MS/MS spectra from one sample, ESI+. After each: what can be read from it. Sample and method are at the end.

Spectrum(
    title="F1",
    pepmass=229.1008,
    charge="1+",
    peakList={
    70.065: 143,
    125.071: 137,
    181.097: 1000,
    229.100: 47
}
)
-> Composition C10H17N2O2S+; not identified further. Retention 3.8 min.
Peaks:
  70.065: C4H8N+ (C6H9NO2S lost)
  125.071: C6H9N2O+ (C4H8OS lost)
  181.097: C9H13N2O2+ (CH4S lost)
  229.100: precursor

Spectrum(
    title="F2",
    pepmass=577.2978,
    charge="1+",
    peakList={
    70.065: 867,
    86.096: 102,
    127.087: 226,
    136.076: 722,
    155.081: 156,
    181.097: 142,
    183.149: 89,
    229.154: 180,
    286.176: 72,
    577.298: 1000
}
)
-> C27H41N6O8+; most likely C27H40N6O8 as [M+H]+. No structure assigned. Retention 3.8 min.
Peaks:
  70.065: C4H8N+
  86.096: C5H12N+
  127.087: C6H11N2O+
  136.076: C8H10NO+
  155.081: C7H11N2O2+
  181.097: C9H13N2O2+
  183.149: C10H19N2O+
  229.154: C11H21N2O3+
  286.176: C13H24N3O4+
  577.298: precursor

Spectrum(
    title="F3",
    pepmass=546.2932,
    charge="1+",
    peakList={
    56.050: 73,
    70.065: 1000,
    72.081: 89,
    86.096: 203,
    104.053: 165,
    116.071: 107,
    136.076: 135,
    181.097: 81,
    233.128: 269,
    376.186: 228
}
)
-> C27H40N5O7+; most likely C27H39N5O7 as [M+H]+. No structure assigned. Class: Polypeptides. Retention 3.8 min.
Peaks:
  56.050: C3H6N+
  70.065: C4H8N+
  72.081: C4H10N+
  86.096: C5H12N+
  116.071: C5H10NO2+
  136.076: C8H10NO+
  181.097: C9H13N2O2+
  233.128: C13H17N2O2+
  376.186: C19H26N3O5+ (C8H14N2O2 lost)

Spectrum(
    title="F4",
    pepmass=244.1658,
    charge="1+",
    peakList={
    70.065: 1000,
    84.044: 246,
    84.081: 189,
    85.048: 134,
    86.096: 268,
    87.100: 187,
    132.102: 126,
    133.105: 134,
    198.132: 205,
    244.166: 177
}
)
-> C11H22N3O3+; most likely C11H21N3O3 as [M+H]+. No structure assigned. Class: Carboxylic acids and derivatives. Retention 3.9 min.
Peaks:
  70.065: C4H8N+ (C7H14N2O3 lost)
  84.044: C4H6NO+ (C7H16N2O2 lost)
  84.081: C5H10N+ (C6H12N2O3 lost)
  86.096: C5H12N+ (C6H10N2O3 lost)
  132.102: C6H14NO2+ (C5H8N2O lost)
  244.166: precursor
Structure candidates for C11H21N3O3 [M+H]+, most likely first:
  prolyllysine, NCCCCC(NC(=O)C1CCCN1)C(=O)O: 0.45
  not listed: 0.55

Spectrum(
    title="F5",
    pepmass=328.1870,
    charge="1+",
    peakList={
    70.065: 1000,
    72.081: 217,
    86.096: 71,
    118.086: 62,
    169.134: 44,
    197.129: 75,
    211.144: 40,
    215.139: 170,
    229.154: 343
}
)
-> C15H26N3O5+; most likely C15H25N3O5 as [M+H]+. No structure assigned. Retention 3.9 min.
Peaks:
  70.065: C4H8N+
  72.081: C4H10N+
  86.096: C5H12N+
  118.086: C5H12NO2+
  169.134: C9H17N2O+ (C6H9NO4 lost)
  197.129: C10H17N2O2+ (C5H9NO3 lost)
  211.144: C11H19N2O2+ (C4H7NO3 lost)
  215.139: C10H19N2O3+ (C5H7NO2 lost)
  229.154: C11H21N2O3+ (C4H5NO2 lost)
Structure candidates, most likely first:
  CC(C)C(NC(=O)C(NC(=O)C1CCC(=O)N1)C(C)C)C(=O)O as [M+H]+ (in silico): 0.16
  Glu-Val-Val, CC(C)C(NC(=O)C(NC(=O)C(N)CCC(=O)O)C(C)C)C(=O)O as [M+H-H2O]+: 0.10
  not listed: 0.74

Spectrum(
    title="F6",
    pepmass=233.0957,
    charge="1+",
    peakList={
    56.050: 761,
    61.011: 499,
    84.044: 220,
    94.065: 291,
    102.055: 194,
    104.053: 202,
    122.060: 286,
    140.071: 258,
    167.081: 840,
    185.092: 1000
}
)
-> Composition C9H17N2O3S+; not identified further. Class: Carboxylic acids and derivatives. Retention 3.9 min.
Peaks:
  56.050: C3H6N+ (C6H11NO3S lost)
  61.011: C2H5S+ (C7H12N2O3 lost)
  84.044: C4H6NO+ (C5H11NO2S lost)
  94.065: C6H8N+ (C3H9NO3S lost)
  102.055: C4H8NO2+ (C5H9NOS lost)
  104.053: C4H10NS+ (C5H7NO3 lost)
  122.060: C7H8NO+ (C2H9NO2S lost)
  140.071: C7H10NO2+ (C2H7NOS lost)
  167.081: C8H11N2O2+ (CH6OS lost)
  185.092: C8H13N2O3+ (CH4S lost)
Structure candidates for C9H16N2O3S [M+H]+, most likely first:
  CSCCC(N)C(=O)NC1(C(=O)O)CC1: 0.34
  not listed: 0.66

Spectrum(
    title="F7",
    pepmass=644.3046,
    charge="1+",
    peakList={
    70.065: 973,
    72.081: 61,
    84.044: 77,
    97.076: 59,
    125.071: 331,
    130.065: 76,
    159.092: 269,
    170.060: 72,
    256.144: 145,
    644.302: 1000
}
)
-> C30H42N7O9+; most likely C30H41N7O9 as [M+H]+. No structure assigned. Retention 3.9 min.
Peaks:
  70.065: C4H8N+
  72.081: C4H10N+
  84.044: C4H6NO+
  97.076: C5H9N2+
  125.071: C6H9N2O+
  130.065: C9H8N+
  159.092: C10H11N2+
  170.060: C11H8NO+
  256.144: C15H18N3O+
  644.302: precursor
Structure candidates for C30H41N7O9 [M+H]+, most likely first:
  CC(C)C(NC(=O)C(CCC(N)=O)NC(=O)C(CC(=O)O)NC(=O)C(Cc1c[nH]c2ccccc12)NC(=O)C1CCCN1)C(=O)O (in silico): 0.19
  not listed: 0.81

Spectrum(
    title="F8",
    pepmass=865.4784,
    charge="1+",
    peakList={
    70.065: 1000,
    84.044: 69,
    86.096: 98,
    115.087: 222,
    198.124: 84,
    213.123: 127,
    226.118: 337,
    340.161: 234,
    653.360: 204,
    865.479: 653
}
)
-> C39H65N10O12+; most likely C39H64N10O12 as [M+H]+. No structure assigned. Class: Polypeptides. Retention 4.0 min.
Peaks:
  70.065: C4H8N+
  84.044: C4H6NO+
  86.096: C5H12N+
  115.087: C5H11N2O+
  198.124: C9H16N3O2+
  213.123: C10H17N2O3+
  226.118: C10H16N3O3+
  653.360: C29H49N8O9+
  865.479: precursor

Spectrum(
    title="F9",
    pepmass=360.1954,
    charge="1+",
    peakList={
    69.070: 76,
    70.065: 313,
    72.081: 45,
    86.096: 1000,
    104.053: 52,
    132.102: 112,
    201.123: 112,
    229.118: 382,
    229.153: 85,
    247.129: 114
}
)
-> C16H30N3O4S+; most likely C16H29N3O4S as [M+H]+. No structure assigned. Class: Carboxylic acids and derivatives. Retention 4.1 min.
Peaks:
  69.070: C5H9+
  70.065: C4H8N+
  72.081: C4H10N+
  86.096: C5H12N+
  104.053: C4H10NS+
  132.102: C6H14NO2+
  201.123: C9H17N2O3+ (C7H13NOS lost)
  229.118: C10H17N2O4+ (C6H13NS lost)
Structure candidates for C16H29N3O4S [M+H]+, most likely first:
  Met-Ile-Pro, CCC(C)C(NC(=O)C(N)CCSC)C(=O)N1CCCC1C(=O)O: 0.22
  not listed: 0.78

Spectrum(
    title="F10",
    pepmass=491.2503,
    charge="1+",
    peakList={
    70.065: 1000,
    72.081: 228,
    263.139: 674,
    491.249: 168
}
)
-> Composition C24H35N4O7+; not identified further. Class: Carboxylic acids and derivatives. Retention 4.1 min.
Peaks:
  70.065: C4H8N+
  72.081: C4H10N+
  263.139: C14H19N2O3+
  491.249: precursor

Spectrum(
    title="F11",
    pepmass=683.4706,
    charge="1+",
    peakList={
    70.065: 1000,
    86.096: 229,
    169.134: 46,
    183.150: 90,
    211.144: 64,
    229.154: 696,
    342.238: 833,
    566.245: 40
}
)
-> Composition C34H63N6O8+; not identified further. Retention 4.1 min.
Peaks:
  70.065: C4H8N+
  86.096: C5H12N+
  169.134: C9H17N2O+
  183.150: C10H19N2O+
  211.144: C11H19N2O2+
  229.154: C11H21N2O3+
  342.238: C17H32N3O4+

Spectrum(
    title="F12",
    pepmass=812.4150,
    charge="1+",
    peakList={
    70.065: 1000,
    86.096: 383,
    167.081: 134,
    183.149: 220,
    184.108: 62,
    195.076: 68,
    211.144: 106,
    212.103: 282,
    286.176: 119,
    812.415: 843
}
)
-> Composition C35H58N9O13+; not identified further. Retention 4.1 min.
Peaks:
  70.065: C4H8N+
  86.096: C5H12N+
  167.081: C8H11N2O2+
  183.149: C10H19N2O+
  184.108: C8H14N3O2+
  195.076: C9H11N2O3+
  211.144: C11H19N2O2+
  212.103: C9H14N3O3+
  286.176: C13H24N3O4+
  812.415: precursor

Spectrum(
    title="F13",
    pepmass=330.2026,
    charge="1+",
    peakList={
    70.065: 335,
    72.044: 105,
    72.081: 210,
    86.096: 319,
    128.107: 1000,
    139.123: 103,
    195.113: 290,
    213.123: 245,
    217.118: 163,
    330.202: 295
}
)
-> C15H28N3O5+; most likely C15H27N3O5 as [M+H]+. No structure assigned. Retention 4.2 min.
Peaks:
  70.065: C4H8N+
  72.044: C3H6NO+
  72.081: C4H10N+
  86.096: C5H12N+
  128.107: C7H14NO+
  139.123: C8H15N2+ (C7H13NO5 lost)
  195.113: C10H15N2O2+ (C5H13NO3 lost)
  213.123: C10H17N2O3+ (C5H11NO2 lost)
  217.118: C9H17N2O4+ (C6H11NO lost)
  330.202: precursor

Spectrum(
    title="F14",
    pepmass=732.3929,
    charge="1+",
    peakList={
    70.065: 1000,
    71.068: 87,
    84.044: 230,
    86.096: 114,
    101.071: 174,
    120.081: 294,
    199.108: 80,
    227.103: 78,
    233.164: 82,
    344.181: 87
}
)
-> Composition C35H54N7O10+; not identified further. Class: Carboxylic acids and derivatives. Retention 4.3 min.
Peaks:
  70.065: C4H8N+
  84.044: C4H6NO+
  86.096: C5H12N+
  101.071: C4H9N2O+
  120.081: C8H10N+
  199.108: C9H15N2O3+
  227.103: C10H15N2O4+
  233.164: C14H21N2O+
  344.181: C15H26N3O6+

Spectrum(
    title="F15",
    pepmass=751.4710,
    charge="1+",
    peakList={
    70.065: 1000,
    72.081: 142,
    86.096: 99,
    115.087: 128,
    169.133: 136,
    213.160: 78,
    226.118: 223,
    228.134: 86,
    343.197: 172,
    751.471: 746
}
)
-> C36H63N8O9+; most likely C36H62N8O9 as [M+H]+. No structure assigned. Retention 4.5 min.
Peaks:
  70.065: C4H8N+
  72.081: C4H10N+
  86.096: C5H12N+
  115.087: C5H11N2O+
  169.133: C9H17N2O+
  213.160: C11H21N2O2+
  226.118: C10H16N3O3+
  228.134: C10H18N3O3+
  751.471: precursor

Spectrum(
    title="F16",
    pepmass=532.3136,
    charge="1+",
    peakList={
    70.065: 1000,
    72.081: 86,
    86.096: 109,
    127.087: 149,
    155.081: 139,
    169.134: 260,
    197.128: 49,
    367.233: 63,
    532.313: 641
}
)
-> C27H42N5O6+; most likely C27H41N5O6 as [M+H]+. No structure assigned. Class: Polypeptides. Retention 4.5 min.
Peaks:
  70.065: C4H8N+
  72.081: C4H10N+
  86.096: C5H12N+
  127.087: C6H11N2O+
  155.081: C7H11N2O2+
  169.134: C9H17N2O+
  197.128: C10H17N2O2+
  367.233: C18H31N4O4+ (C9H11NO2 lost)
  532.313: precursor

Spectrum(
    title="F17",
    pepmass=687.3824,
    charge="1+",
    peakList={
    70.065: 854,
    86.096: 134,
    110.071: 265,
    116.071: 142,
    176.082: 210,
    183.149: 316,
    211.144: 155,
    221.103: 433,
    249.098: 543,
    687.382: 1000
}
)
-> C33H51N8O8+; most likely C33H50N8O8 as [M+H]+. No structure assigned. Class: Polypeptides. Retention 4.6 min.
Peaks:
  70.065: C4H8N+
  86.096: C5H12N+
  110.071: C5H8N3+
  116.071: C5H10NO2+
  176.082: C9H10N3O+
  183.149: C10H19N2O+
  211.144: C11H19N2O2+
  221.103: C10H13N4O2+
  249.098: C11H13N4O3+
  687.382: precursor

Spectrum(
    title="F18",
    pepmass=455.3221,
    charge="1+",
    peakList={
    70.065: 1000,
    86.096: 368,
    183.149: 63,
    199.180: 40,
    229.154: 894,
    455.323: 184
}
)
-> Composition C23H43N4O5+; not identified further. Retention 4.6 min.
Peaks:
  70.065: C4H8N+
  86.096: C5H12N+
  183.149: C10H19N2O+
  199.180: C11H23N2O+
  229.154: C11H21N2O3+
  455.323: precursor

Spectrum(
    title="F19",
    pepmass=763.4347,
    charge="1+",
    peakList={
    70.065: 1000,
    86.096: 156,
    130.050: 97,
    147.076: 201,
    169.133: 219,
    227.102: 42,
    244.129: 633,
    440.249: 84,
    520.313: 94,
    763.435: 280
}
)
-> C36H59N8O10+; most likely C36H58N8O10 as [M+H]+. No structure assigned. Class: Polypeptides. Retention 4.6 min.
Peaks:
  70.065: C4H8N+
  86.096: C5H12N+
  130.050: C5H8NO3+
  147.076: C5H11N2O3+
  169.133: C9H17N2O+
  227.102: C10H15N2O4+
  244.129: C10H18N3O4+
  763.435: precursor

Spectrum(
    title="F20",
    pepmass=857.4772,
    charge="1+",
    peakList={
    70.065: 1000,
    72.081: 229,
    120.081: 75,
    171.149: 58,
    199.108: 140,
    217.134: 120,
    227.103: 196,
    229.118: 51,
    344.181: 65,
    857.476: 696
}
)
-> Composition C42H65N8O11+; not identified further. Class: Carboxylic acids and derivatives. Retention 4.7 min.
Peaks:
  70.065: C4H8N+
  72.081: C4H10N+
  120.081: C8H10N+
  171.149: C9H19N2O+
  199.108: C9H15N2O3+
  217.134: C13H17N2O+
  227.103: C10H15N2O4+
  229.118: C10H17N2O4+
  344.181: C15H26N3O6+
  857.476: precursor

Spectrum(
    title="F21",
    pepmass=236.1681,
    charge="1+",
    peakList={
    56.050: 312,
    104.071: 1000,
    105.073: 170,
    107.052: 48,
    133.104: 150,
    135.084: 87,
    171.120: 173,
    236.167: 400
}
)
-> Best formula C11H25NO2S as [M+H]+; not identified further. Retention 4.8 min.
Peaks:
  56.050: C3H6N+ (C8H20O2S lost)
  104.071: C4H10NO2+ (C7H16S lost)
  107.052: C4H11OS+ (C7H15NO lost)
  133.104: C7H17S+ (C4H9NO2 lost)
  135.084: C6H15OS+ (C5H11NO lost)
  171.120: C10H19S+ (CH7NO2 lost)
  236.167: precursor

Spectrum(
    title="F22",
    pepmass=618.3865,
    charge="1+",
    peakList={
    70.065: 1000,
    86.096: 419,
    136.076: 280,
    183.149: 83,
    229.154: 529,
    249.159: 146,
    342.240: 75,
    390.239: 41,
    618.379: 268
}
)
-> C32H52N5O7+; most likely C32H51N5O7 as [M+H]+. No structure assigned. Class: Polypeptides. Retention 4.9 min.
Peaks:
  70.065: C4H8N+
  86.096: C5H12N+
  136.076: C8H10NO+
  183.149: C10H19N2O+
  229.154: C11H21N2O3+
  249.159: C14H21N2O2+
  390.239: C21H32N3O4+
  618.379: precursor

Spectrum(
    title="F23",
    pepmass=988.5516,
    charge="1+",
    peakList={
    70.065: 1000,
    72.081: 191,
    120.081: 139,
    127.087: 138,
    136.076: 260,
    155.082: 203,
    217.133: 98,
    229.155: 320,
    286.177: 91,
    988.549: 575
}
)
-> Composition C51H74N9O11+; not identified further. Class: Carboxylic acids and derivatives. Retention 4.9 min.
Peaks:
  70.065: C4H8N+
  72.081: C4H10N+
  120.081: C8H10N+
  127.087: C6H11N2O+
  136.076: C8H10NO+
  155.082: C7H11N2O2+
  217.133: C13H17N2O+
  229.155: C11H21N2O3+
  286.177: C14H20N7+
  988.549: precursor

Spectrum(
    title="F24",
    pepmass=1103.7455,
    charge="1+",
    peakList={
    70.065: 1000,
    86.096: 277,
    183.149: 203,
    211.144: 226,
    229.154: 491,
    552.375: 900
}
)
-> Composition C56H99N10O12+; not identified further. Retention 4.9 min.
Peaks:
  70.065: C4H8N+
  86.096: C5H12N+
  183.149: C10H19N2O+
  211.144: C11H19N2O2+
  229.154: C11H21N2O3+

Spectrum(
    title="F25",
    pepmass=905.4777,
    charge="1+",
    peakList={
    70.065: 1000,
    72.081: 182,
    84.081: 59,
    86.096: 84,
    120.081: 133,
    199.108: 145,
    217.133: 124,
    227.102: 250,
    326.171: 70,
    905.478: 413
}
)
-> Composition C46H65N8O11+; not identified further. Retention 4.9 min.
Peaks:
  70.065: C4H8N+
  72.081: C4H10N+
  84.081: C5H10N+
  86.096: C5H12N+
  120.081: C8H10N+
  199.108: C9H15N2O3+
  217.133: C13H17N2O+
  227.102: C10H15N2O4+
  326.171: C15H24N3O5+
  905.478: precursor

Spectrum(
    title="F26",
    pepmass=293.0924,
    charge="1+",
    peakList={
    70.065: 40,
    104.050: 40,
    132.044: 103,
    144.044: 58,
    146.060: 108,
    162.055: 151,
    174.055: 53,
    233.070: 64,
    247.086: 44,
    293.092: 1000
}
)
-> C17H13N2O3+; most likely C17H12N2O3 as [M+H]+. No structure assigned. Retention 5.0 min.
Peaks:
  104.050: C7H6N+ (C10H7NO3 lost)
  132.044: C8H6NO+ (C9H7NO2 lost)
  144.044: C9H6NO+ (C8H7NO2 lost)
  146.060: C9H8NO+ (C8H5NO2 lost)
  162.055: C9H8NO2+ (C8H5NO lost)
  174.055: C10H8NO2+ (C7H5NO lost)
  233.070: C15H9N2O+ (C2H4O2 lost)
  247.086: C16H11N2O+ (CH2O2 lost)
  293.092: precursor
Structure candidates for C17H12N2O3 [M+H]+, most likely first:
  O=C1C2ON=C(c3ccccc3)C2C(=O)N1c1ccccc1: 0.08
  3-(1,2-benzoxazol-3-yl)-1-phenylpyrrolidine-2,5-dione, O=C1CC(c2noc3ccccc23)C(=O)N1c1ccccc1: 0.07
  O=C1CC2(O)c3ccccc3N3C(=O)c4ccccc4N1C32: 0.04
  O=C1C2C3ON(c4ccccc43)C2C(=O)N1c1ccccc1: 0.03
  not listed: 0.78

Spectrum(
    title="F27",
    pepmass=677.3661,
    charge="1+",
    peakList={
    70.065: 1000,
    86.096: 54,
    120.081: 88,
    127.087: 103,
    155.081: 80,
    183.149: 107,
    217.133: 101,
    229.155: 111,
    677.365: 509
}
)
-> Composition C36H49N6O7+; not identified further. Retention 5.1 min.
Peaks:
  70.065: C4H8N+
  86.096: C5H12N+
  120.081: C8H10N+
  127.087: C6H11N2O+
  155.081: C7H11N2O2+
  183.149: C10H19N2O+
  217.133: C13H17N2O+
  229.155: C11H21N2O3+
  677.365: precursor

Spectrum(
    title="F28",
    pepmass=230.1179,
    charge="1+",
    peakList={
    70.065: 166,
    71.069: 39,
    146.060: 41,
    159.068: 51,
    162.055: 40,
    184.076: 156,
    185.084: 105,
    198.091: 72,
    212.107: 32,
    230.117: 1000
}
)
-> C14H16NO2+ fits the precursor and fragments; [M+H]+ of C14H15NO2. Structure not assigned. Retention 5.1 min.
Peaks:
  70.065: C4H8N+ (C10H8O2 lost)
  146.060: C9H8NO+ (C5H8O lost)
  159.068: C10H9NO+•
  162.055: C9H8NO2+ (C5H8 lost)
  184.076: C12H10NO+ (C2H6O lost)
  185.084: C12H11NO+•
  198.091: C13H12NO+ (CH4O lost)
  212.107: C14H14NO+ (H2O lost)
  230.117: precursor

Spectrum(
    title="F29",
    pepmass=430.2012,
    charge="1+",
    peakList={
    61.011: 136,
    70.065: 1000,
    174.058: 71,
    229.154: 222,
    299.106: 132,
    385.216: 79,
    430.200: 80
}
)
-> C19H32N3O6S+; most likely C19H31N3O6S as [M+H]+. No structure assigned. Retention 5.2 min.
Peaks:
  61.011: C2H5S+
  70.065: C4H8N+
  174.058: C7H12NO2S+
  229.154: C11H21N2O3+
  299.106: C13H19N2O4S+ (C6H13NO2 lost)
  430.200: precursor

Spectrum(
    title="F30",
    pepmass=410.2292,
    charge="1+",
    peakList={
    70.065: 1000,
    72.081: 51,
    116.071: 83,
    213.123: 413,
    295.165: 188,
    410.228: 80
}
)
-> C20H32N3O6+; most likely C20H31N3O6 as [M+H]+. No structure assigned. Class: Carboxylic acids and derivatives. Retention 5.3 min.
Peaks:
  70.065: C4H8N+
  72.081: C4H10N+
  116.071: C5H10NO2+
  213.123: C10H17N2O3+ (C10H15NO3 lost)
  295.165: C15H23N2O4+ (C5H9NO2 lost)
  410.228: precursor
Structure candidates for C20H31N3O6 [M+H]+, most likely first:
  CC(C)(C)OC(=O)N1CCCC1C(=O)N1CCCC1C(=O)N1CCCC1C(=O)O: 0.10
  CC(C)C(=O)C(=O)NC(C(=O)N1CCCC1C(=O)N1CCCC1C(=O)O)C(C)C (in silico): 0.06
  not listed: 0.84

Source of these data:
Source: Pseudomonas aeruginosa
Acquired on: Q Exactive
Sample: material: culture; medium: Lysogeny Broth (LB); extract: methanol; strain: isolate VVP39; health: cystic fibrosis clinical isolate
Title: P aeruginosa specialized metabolome
